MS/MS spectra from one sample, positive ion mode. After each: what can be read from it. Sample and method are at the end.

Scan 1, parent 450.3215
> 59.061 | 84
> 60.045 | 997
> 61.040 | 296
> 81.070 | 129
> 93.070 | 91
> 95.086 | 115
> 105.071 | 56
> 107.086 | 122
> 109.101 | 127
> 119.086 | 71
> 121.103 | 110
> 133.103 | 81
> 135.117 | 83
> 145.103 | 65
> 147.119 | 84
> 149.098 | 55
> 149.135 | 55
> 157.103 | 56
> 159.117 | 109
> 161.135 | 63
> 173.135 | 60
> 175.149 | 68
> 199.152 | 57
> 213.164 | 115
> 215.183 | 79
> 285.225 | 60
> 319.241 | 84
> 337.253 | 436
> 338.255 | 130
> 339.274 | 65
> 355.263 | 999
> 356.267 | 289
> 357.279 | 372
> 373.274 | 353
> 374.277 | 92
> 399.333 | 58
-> Best ion formula, uncertain: C26H44NO5+. Estimated probability 0.90. Elutes at 303 s.
Peak formulas, by exact mass: 81.070: C6H9+; 93.070: C7H9+; 95.086: C7H11+; 107.086: C8H11+; 109.101: C8H13+; 119.086: C9H11+; 135.117: C10H15+; 159.117: C12H15+; 175.149: C13H19+; 213.164: C16H21+; 319.241: C24H31+; 337.253: C24H33O+; 355.263: C24H35O2+; 357.279: C24H37O2+; 373.274: C24H37O3+

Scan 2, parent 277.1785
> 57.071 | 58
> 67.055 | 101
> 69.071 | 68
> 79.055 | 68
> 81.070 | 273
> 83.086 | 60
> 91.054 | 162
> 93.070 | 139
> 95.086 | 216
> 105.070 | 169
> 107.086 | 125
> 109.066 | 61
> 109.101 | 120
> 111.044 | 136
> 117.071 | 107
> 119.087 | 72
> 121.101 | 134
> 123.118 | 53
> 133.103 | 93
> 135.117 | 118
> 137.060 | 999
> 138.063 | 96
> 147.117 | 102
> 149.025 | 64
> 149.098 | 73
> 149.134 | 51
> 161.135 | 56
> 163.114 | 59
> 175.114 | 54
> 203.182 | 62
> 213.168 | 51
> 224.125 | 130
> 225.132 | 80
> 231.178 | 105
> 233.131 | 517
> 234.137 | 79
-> Ion formula C17H25O3+; adduct and structure open. Estimated probability 1.00. Elutes at 304 s.
Chance of each structure for C17H24O3 [M+H]+: shogaol, CCCCCC=CC(=O)CCc1ccc(O)c(OC)c1 0.09; 2-(4-hydroxyphenyl)ethenyl nonanoate, CCCCCCCCC(=O)OC=Cc1ccc(O)cc1 0.04; something else 0.87
Peak formulas, by exact mass: 57.071: C4H9+; 67.055: C5H7+; 69.071: C5H9+; 79.055: C6H7+; 81.070: C6H9+; 83.086: C6H11+; 91.054: C7H7+; 93.070: C7H9+; 95.086: C7H11+; 105.070: C8H9+; 107.086: C8H11+; 109.101: C8H13+; 111.044: C6H7O2+; 121.101: C9H13+; 135.117: C10H15+; 137.060: C8H9O2+; 147.117: C11H15+

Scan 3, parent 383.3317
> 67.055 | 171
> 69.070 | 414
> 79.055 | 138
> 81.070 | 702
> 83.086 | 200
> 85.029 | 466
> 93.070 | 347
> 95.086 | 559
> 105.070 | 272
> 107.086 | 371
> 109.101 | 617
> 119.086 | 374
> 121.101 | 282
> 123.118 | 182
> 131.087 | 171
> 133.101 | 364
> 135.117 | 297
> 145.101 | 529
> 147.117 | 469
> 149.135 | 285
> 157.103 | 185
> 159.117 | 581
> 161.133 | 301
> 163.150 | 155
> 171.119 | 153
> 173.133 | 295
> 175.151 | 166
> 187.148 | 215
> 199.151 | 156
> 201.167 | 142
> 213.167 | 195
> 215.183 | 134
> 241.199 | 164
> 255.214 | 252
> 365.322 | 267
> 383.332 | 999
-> Ion formula C27H43O+; adduct and structure open. Estimated probability 1.00. Elutes at 305 s.
Peak formulas, by exact mass: 67.055: C5H7+; 69.070: C5H9+; 79.055: C6H7+; 81.070: C6H9+; 83.086: C6H11+; 93.070: C7H9+; 95.086: C7H11+; 105.070: C8H9+; 107.086: C8H11+; 109.101: C8H13+; 119.086: C9H11+; 121.101: C9H13+; 133.101: C10H13+; 135.117: C10H15+; 145.101: C11H13+; 147.117: C11H15+; 159.117: C12H15+; 161.133: C12H17+; 173.133: C13H17+; 187.148: C14H19+; 365.322: C27H41+; 383.332: C27H43O+ precursor

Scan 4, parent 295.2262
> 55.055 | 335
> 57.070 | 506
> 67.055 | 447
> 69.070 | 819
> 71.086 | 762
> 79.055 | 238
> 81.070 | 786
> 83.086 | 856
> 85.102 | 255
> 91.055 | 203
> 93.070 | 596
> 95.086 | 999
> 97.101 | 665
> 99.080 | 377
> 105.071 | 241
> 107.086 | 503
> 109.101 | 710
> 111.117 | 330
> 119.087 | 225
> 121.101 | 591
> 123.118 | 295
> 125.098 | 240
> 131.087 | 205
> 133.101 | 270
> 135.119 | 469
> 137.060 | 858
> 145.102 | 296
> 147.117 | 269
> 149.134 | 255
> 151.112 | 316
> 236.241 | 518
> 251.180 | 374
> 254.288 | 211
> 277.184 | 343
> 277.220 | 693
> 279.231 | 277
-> Ion formula C18H31O3+; adduct and structure open. Estimated probability 0.98. Elutes at 306 s.
Peak formulas, by exact mass: 55.055: C4H7+; 57.070: C4H9+; 67.055: C5H7+; 69.070: C5H9+; 71.086: C5H11+; 79.055: C6H7+; 81.070: C6H9+; 83.086: C6H11+; 85.102: C6H13+; 91.055: C7H7+; 93.070: C7H9+; 95.086: C7H11+; 97.101: C7H13+; 99.080: C6H11O+; 105.071: C8H9+; 107.086: C8H11+; 109.101: C8H13+; 111.117: C8H15+; 121.101: C9H13+; 133.101: C10H13+; 137.060: C8H9O2+; 145.102: C11H13+; 147.117: C11H15+; 151.112: C10H15O+

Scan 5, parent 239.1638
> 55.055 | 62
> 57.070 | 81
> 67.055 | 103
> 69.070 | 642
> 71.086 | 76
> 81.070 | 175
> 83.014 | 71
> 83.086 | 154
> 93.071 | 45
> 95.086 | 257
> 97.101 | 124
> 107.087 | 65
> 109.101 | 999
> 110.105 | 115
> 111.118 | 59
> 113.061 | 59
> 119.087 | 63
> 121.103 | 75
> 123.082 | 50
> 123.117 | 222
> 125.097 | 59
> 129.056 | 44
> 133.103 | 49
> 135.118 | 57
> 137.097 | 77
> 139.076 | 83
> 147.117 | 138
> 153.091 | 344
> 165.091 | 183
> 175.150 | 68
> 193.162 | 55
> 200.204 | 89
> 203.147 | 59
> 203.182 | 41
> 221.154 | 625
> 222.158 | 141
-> Ion formula C14H23O3+; adduct and structure open. Estimated probability 1.00. Elutes at 307 s.
Peak formulas, by exact mass: 55.055: C4H7+; 57.070: C4H9+; 67.055: C5H7+; 69.070: C5H9+; 71.086: C5H11+; 81.070: C6H9+; 83.014: C4H3O2+; 83.086: C6H11+; 93.071: C7H9+; 95.086: C7H11+; 97.101: C7H13+; 109.101: C8H13+; 123.117: C9H15+; 137.097: C9H13O+; 139.076: C8H11O2+; 147.117: C11H15+; 153.091: C9H13O2+; 165.091: C10H13O2+; 221.154: C14H21O2+

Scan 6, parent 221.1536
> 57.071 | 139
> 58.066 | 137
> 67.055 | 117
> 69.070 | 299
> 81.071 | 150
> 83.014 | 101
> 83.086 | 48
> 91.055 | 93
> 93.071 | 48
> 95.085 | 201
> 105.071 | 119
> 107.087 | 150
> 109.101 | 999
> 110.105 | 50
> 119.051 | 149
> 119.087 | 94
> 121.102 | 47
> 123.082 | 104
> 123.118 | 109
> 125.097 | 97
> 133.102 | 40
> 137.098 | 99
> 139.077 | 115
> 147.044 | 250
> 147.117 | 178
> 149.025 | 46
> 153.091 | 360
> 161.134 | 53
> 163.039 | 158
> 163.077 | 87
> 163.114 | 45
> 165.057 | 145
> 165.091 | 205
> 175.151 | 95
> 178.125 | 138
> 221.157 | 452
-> Ion formula C14H21O2+; adduct and structure open. Estimated probability 1.00. Elutes at 307 s.
Peak formulas, by exact mass: 57.071: C4H9+; 67.055: C5H7+; 69.070: C5H9+; 81.071: C6H9+; 83.014: C4H3O2+; 83.086: C6H11+; 91.055: C7H7+; 93.071: C7H9+; 95.085: C7H11+; 107.087: C8H11+; 109.101: C8H13+; 147.117: C11H15+; 153.091: C9H13O2+; 165.091: C10H13O2+

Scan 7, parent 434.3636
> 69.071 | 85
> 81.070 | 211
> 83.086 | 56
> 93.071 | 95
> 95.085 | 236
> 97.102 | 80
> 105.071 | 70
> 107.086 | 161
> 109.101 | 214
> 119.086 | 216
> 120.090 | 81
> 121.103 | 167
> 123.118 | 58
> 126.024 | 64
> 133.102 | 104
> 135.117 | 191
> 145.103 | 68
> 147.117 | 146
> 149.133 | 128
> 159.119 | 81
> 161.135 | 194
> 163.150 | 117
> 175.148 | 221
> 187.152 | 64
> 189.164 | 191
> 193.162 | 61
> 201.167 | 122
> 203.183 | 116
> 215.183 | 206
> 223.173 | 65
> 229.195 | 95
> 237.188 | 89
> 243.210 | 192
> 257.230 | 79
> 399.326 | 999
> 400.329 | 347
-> Ion formula C27H48NO3+; adduct and structure open. Estimated probability 1.00. Elutes at 310 s.
Chance of each structure for C27H44O3 [M+NH4]+: 3-hydroxy-5-cholestenoic acid, CC(CCCC(C)C1CCC2C3CC=C4CC(O)CCC4(C)C3CCC12C)C(=O)O 0.30; something else 0.70
Peak formulas, by exact mass: 69.071: C5H9+; 81.070: C6H9+; 83.086: C6H11+; 93.071: C7H9+; 95.085: C7H11+; 107.086: C8H11+; 109.101: C8H13+; 119.086: C9H11+; 133.102: C10H13+; 135.117: C10H15+; 147.117: C11H15+; 149.133: C11H17+; 175.148: C13H19+; 189.164: C14H21+; 229.195: C17H25+; 243.210: C18H27+; 399.326: C27H43O2+

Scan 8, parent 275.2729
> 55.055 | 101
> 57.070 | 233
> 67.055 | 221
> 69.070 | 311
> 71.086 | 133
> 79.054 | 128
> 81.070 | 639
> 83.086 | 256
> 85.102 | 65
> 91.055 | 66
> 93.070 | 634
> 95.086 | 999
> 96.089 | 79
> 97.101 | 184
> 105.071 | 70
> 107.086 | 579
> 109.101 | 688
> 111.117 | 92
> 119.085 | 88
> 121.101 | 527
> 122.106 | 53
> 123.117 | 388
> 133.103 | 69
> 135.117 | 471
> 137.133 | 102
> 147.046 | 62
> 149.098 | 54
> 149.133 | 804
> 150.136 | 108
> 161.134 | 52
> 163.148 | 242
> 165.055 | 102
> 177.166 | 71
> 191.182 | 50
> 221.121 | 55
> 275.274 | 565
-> Ion formula C20H35+; adduct and structure open. Estimated probability 1.00. Elutes at 311 s.
Peak formulas, by exact mass: 55.055: C4H7+; 57.070: C4H9+; 67.055: C5H7+; 69.070: C5H9+; 71.086: C5H11+; 79.054: C6H7+; 81.070: C6H9+; 83.086: C6H11+; 85.102: C6H13+; 91.055: C7H7+; 93.070: C7H9+; 95.086: C7H11+; 97.101: C7H13+; 107.086: C8H11+; 109.101: C8H13+; 111.117: C8H15+; 119.085: C9H11+; 121.101: C9H13+; 123.117: C9H15+; 135.117: C10H15+; 137.133: C10H17+; 149.133: C11H17+; 163.148: C12H19+; 275.274: C20H35+ precursor

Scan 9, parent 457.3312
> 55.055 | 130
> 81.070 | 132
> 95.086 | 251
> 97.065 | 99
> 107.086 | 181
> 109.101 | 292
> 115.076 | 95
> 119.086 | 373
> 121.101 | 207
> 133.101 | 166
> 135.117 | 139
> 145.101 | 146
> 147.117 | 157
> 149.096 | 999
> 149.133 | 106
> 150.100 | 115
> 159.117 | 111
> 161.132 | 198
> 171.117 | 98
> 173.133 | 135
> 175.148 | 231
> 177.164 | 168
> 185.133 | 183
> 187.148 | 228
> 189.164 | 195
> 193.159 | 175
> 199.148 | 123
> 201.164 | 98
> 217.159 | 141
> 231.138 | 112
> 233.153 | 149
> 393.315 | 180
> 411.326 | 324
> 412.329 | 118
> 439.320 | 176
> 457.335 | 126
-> Level 3: related to the [M+H]+ ion of Betulonic acid, C=C(C)C1CCC2(C(=O)O)CCC3(C)C(CCC4C5(C)CCC(=O)C(C)(C)C5CCC43C)C12, with +O -CH2 (+1.9793 Da). 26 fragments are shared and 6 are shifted. Formula C29H44O4, [M+H]+. The formula is firmer than the structure. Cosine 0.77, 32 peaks. Elutes at 311 s.
Peak formulas, by exact mass: 81.070: C6H9+; 95.086: C7H11+; 97.065: C6H9O+; 107.086: C8H11+; 109.101: C8H13+; 119.086: C9H11+; 121.101: C9H13+; 133.101: C10H13+; 135.117: C10H15+; 145.101: C11H13+; 147.117: C11H15+; 149.096: C10H13O+; 149.133: C11H17+; 159.117: C12H15+; 161.132: C12H17+; 171.117: C13H15+; 173.133: C13H17+; 175.148: C13H19+; 177.164: C13H21+; 185.133: C14H17+; 187.148: C14H19+; 189.164: C14H21+; 193.159: C13H21O+; 201.164: C15H21+; 217.159: C15H21O+; 233.153: C15H21O2+; 393.315: C28H41O+; 411.326: C28H43O2+; 439.320: C29H43O3+; 457.335: C29H45O4+ precursor

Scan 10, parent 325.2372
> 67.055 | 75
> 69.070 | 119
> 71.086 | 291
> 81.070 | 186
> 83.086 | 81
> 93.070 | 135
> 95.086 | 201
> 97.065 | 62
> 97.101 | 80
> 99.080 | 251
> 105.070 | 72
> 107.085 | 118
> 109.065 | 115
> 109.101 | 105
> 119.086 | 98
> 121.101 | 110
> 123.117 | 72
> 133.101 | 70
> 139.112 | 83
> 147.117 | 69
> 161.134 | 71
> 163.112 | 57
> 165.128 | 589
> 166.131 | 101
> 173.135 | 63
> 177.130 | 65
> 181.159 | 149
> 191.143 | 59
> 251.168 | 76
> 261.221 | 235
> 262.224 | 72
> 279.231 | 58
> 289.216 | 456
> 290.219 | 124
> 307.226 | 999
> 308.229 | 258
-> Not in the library, but it fragments like FA 18:2;O offset by +27.9949 = +CO. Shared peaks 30, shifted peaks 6. Formula C19H32O4, [M+H]+. Treat the relationship as a lead only. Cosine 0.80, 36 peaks. Elutes at 312 s.
Peak formulas, by exact mass: 67.055: C5H7+; 69.070: C5H9+; 71.086: C5H11+; 81.070: C6H9+; 83.086: C6H11+; 93.070: C7H9+; 95.086: C7H11+; 97.065: C6H9O+; 97.101: C7H13+; 99.080: C6H11O+; 105.070: C8H9+; 107.085: C8H11+; 109.065: C7H9O+; 109.101: C8H13+; 119.086: C9H11+; 121.101: C9H13+; 123.117: C9H15+; 133.101: C10H13+; 147.117: C11H15+; 163.112: C11H15O+; 165.128: C11H17O+; 181.159: C12H21O+; 191.143: C13H19O+; 261.221: C18H29O+; 279.231: C18H31O2+; 289.216: C19H29O2+; 307.226: C19H31O3+

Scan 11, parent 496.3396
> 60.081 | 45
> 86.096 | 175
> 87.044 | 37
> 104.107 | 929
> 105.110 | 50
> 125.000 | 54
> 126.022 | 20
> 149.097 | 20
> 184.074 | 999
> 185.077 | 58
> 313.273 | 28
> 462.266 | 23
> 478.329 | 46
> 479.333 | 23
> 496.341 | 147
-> LPC 16:0, C24H50NO7P, [M+H]+; lysophosphatidylcholine by its class-specific fragments. The spectrum gives chain length, not branching or attachment site. Elutes at 312 s.
Peak formulas, by exact mass: 60.081: C3H10N+; 86.096: C5H12N+; 104.107: C5H14NO+; 125.000: C2H6O4P+; 184.074: C5H15NO4P+; 478.329: C24H49NO6P+; 496.341: C24H51NO7P+ precursor

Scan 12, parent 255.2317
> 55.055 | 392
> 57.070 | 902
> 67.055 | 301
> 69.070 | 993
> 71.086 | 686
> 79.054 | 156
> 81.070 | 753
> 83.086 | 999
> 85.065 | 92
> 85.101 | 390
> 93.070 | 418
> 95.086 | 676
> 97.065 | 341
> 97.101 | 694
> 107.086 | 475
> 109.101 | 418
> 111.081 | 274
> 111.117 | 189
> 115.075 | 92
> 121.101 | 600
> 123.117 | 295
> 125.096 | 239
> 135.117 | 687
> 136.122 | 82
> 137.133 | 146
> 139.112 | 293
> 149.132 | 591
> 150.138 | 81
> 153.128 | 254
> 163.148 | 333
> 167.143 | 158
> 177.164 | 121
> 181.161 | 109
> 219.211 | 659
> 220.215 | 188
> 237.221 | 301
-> Ion formula C16H31O2+; adduct and structure open. Likely class: Fatty Acyls. Estimated probability 1.00. Elutes at 313 s.
Peak formulas, by exact mass: 55.055: C4H7+; 57.070: C4H9+; 67.055: C5H7+; 69.070: C5H9+; 71.086: C5H11+; 79.054: C6H7+; 81.070: C6H9+; 83.086: C6H11+; 85.065: C5H9O+; 85.101: C6H13+; 93.070: C7H9+; 95.086: C7H11+; 97.065: C6H9O+; 97.101: C7H13+; 107.086: C8H11+; 109.101: C8H13+; 111.081: C7H11O+; 111.117: C8H15+; 115.075: C6H11O2+; 121.101: C9H13+; 123.117: C9H15+; 125.096: C8H13O+; 135.117: C10H15+; 137.133: C10H17+; 139.112: C9H15O+; 153.128: C10H17O+; 167.143: C11H19O+; 177.164: C13H21+; 219.211: C16H27+; 237.221: C16H29O+

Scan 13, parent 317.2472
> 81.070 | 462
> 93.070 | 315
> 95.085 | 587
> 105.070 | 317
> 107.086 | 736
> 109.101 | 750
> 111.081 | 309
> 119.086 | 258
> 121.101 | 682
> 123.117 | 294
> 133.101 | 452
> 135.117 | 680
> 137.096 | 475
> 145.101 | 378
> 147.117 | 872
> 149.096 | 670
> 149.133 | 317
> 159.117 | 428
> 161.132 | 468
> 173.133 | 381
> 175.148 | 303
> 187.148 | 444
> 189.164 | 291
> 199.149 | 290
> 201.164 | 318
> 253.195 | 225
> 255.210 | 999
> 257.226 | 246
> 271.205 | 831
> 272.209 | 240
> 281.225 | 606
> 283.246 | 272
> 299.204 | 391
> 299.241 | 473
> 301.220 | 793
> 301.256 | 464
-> Unassigned. Elutes at 313 s.

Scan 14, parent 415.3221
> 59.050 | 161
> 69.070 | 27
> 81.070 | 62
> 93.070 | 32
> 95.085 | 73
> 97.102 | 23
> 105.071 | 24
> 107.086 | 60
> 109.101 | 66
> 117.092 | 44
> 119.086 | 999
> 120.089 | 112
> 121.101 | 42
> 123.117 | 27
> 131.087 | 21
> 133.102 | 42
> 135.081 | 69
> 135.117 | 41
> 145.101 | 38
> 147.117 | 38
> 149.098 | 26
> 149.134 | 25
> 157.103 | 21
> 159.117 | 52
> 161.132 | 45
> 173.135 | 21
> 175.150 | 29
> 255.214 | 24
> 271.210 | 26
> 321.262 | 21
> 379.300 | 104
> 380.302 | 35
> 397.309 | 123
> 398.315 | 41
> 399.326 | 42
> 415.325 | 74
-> Ion formula C27H43O3+; adduct and structure open. Likely class: Steroids and steroid derivatives. Estimated probability 1.00. Elutes at 315 s.
Peak formulas, by exact mass: 59.050: C3H7O+; 81.070: C6H9+; 95.085: C7H11+; 107.086: C8H11+; 109.101: C8H13+; 119.086: C9H11+; 121.101: C9H13+; 133.102: C10H13+; 135.081: C9H11O+; 135.117: C10H15+; 159.117: C12H15+; 161.132: C12H17+; 379.300: C27H39O+; 397.309: C27H41O2+; 415.325: C27H43O3+ precursor

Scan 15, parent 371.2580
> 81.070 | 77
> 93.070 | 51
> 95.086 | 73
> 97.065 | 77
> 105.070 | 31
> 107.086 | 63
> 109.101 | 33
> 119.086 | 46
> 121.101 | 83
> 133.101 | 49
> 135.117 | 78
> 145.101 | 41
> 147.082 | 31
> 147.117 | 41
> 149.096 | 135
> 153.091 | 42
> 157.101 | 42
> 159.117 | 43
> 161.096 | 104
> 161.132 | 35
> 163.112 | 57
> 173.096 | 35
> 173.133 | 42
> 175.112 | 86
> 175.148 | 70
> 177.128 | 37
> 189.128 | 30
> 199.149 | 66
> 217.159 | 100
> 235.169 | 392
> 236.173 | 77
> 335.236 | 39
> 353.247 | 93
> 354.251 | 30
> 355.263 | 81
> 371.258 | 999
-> Ion formula C24H35O3+; adduct and structure open. Likely class: Steroids and steroid derivatives. Estimated probability 1.00. Elutes at 315 s.
Peak formulas, by exact mass: 81.070: C6H9+; 93.070: C7H9+; 95.086: C7H11+; 97.065: C6H9O+; 105.070: C8H9+; 107.086: C8H11+; 109.101: C8H13+; 119.086: C9H11+; 121.101: C9H13+; 133.101: C10H13+; 135.117: C10H15+; 145.101: C11H13+; 147.117: C11H15+; 149.096: C10H13O+; 153.091: C9H13O2+; 157.101: C12H13+; 159.117: C12H15+; 161.096: C11H13O+; 161.132: C12H17+; 163.112: C11H15O+; 173.096: C12H13O+; 173.133: C13H17+; 175.112: C12H15O+; 175.148: C13H19+; 177.128: C12H17O+; 189.128: C13H17O+; 199.149: C15H19+; 217.159: C15H21O+; 235.169: C15H23O2+; 335.236: C24H31O+; 353.247: C24H33O2+; 371.258: C24H35O3+ precursor

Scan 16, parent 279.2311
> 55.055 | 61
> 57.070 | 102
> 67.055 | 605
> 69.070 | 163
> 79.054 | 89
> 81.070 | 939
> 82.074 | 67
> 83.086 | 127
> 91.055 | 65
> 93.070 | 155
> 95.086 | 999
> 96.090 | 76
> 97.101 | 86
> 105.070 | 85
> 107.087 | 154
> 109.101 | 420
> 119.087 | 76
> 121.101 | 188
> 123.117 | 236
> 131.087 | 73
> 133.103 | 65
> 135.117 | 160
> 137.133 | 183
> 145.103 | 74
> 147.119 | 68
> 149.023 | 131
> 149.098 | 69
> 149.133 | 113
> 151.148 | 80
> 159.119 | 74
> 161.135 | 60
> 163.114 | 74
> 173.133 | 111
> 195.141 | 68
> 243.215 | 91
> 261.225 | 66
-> Ion formula C18H31O2+; adduct and structure open. Estimated probability 1.00. Elutes at 315 s.
Peak formulas, by exact mass: 55.055: C4H7+; 57.070: C4H9+; 67.055: C5H7+; 69.070: C5H9+; 79.054: C6H7+; 81.070: C6H9+; 83.086: C6H11+; 91.055: C7H7+; 93.070: C7H9+; 95.086: C7H11+; 97.101: C7H13+; 105.070: C8H9+; 109.101: C8H13+; 121.101: C9H13+; 123.117: C9H15+; 135.117: C10H15+; 137.133: C10H17+; 149.133: C11H17+; 151.148: C11H19+

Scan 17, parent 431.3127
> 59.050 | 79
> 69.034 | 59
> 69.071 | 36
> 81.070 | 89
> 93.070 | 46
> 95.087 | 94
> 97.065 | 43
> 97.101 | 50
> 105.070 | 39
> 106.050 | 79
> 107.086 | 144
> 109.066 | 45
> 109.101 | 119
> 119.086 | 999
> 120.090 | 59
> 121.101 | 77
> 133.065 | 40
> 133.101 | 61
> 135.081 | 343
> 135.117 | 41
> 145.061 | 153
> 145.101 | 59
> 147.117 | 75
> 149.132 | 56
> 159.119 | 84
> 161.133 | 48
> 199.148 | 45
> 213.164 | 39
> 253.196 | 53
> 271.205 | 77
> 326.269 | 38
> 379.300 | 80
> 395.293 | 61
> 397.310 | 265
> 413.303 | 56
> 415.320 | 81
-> C22H43N2O6+; most likely C22H42N2O6 as [M+H]+. No structure assigned. Estimated probability 0.95. Elutes at 316 s.
Chance of each structure for C22H42N2O6 [M+H]+: N-3-hydroxy-13-methyl-hexadecanoyl glycyl-serine, CC(C)CCCCCCCCCCCC(O)CC(=O)NCC(=O)NC(CO)C(=O)O 0.17; CCCCCCCCCCCCCCC(O)CC(=O)NCC(=O)NC(CO)C(=O)O (in silico) 0.03; something else 0.80
Peak formulas, by exact mass: 59.050: C3H7O+; 69.034: C4H5O+; 81.070: C6H9+; 93.070: C7H9+; 95.087: C7H11+; 97.065: C6H9O+; 97.101: C7H13+; 106.050: C3H8NO3+; 107.086: C8H11+; 109.101: C8H13+; 119.086: C9H11+; 121.101: C9H13+; 133.065: C9H9O+; 133.101: C10H13+; 135.081: C9H11O+; 135.117: C10H15+; 145.061: C5H9N2O3+; 145.101: C11H13+; 147.117: C11H15+; 149.132: C11H17+; 161.133: C12H17+; 199.148: C15H19+; 253.196: C19H25+; 271.205: C19H27O+; 413.303: C22H41N2O5+

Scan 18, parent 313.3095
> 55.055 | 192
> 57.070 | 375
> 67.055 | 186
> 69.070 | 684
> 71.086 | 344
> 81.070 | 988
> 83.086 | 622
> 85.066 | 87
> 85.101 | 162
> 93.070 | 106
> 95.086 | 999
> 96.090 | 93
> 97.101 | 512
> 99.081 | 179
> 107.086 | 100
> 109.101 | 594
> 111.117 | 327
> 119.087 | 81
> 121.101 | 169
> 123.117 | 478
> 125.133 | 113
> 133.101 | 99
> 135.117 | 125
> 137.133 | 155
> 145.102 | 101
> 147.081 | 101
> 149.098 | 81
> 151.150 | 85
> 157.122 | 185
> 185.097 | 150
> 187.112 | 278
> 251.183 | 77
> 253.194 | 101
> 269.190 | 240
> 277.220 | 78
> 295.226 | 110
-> C20H41O2+; most likely C20H40O2 as [M+H]+. No structure assigned. Estimated probability 0.82. Elutes at 316 s.
Peak formulas, by exact mass: 55.055: C4H7+; 57.070: C4H9+; 67.055: C5H7+; 69.070: C5H9+; 71.086: C5H11+; 81.070: C6H9+; 83.086: C6H11+; 85.066: C5H9O+; 85.101: C6H13+; 93.070: C7H9+; 95.086: C7H11+; 97.101: C7H13+; 99.081: C6H11O+; 107.086: C8H11+; 109.101: C8H13+; 111.117: C8H15+; 121.101: C9H13+; 123.117: C9H15+; 125.133: C9H17+; 135.117: C10H15+; 137.133: C10H17+; 157.122: C9H17O2+

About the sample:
Sample origin: Mus musculus
MS platform: Q-Exactive
Preparation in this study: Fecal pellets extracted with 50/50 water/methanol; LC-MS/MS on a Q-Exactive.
Genotype: LDLR knockout
Treatment: room air control
Medium: high-fat diet
Time: collection 2
Setting: On counter
Extract: 50/50 water/methanol
Latitude and longitude as deposited: 32.84 N, 117.26 W
Material: feces
Cage: 11
Dose: 4 weeks
Dataset: Mouse Fecal Metabolites
Tags: Mouse, Fecal, Feces
Repository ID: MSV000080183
